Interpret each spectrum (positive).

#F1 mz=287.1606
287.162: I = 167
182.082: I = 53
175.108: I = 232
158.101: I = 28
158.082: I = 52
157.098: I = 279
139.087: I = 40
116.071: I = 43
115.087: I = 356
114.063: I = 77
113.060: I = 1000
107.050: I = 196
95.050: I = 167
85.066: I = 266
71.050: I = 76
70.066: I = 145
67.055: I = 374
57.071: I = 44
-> Ion C13H23N2O5+, likely [M+H]+ of C13H22N2O5; structure open. Estimated probability 1.00. Retention time: 283 s.
Possible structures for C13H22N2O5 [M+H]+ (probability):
- CC(=O)NC(CCCNC(=O)C=C(C)CCO)C(=O)O (in silico), p=0.07
- CC(=O)NC(C=O)CCCN(O)C(=O)C=C(C)CCO (in silico), p=0.03
- something else, p=0.90

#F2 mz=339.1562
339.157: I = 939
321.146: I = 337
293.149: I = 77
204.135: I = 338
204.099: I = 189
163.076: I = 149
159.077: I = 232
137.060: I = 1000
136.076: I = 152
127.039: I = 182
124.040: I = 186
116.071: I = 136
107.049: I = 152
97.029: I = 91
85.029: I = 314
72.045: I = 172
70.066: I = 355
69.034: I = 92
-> Ion formula C16H23N2O6+; adduct and structure open. Estimated probability 0.99. Retention time: 284 s.

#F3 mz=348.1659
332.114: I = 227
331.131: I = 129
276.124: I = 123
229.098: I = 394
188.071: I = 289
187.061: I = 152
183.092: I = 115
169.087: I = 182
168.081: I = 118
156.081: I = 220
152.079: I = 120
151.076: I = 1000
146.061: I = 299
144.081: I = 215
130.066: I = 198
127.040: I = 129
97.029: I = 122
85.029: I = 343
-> Ion formula C15H26NO8+; adduct and structure open. Estimated probability 1.00. Retention time: 284 s.

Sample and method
Organism or sample type: Cyrtopodium glutiniferum
MS platform: Q Exactive Plus
Preparation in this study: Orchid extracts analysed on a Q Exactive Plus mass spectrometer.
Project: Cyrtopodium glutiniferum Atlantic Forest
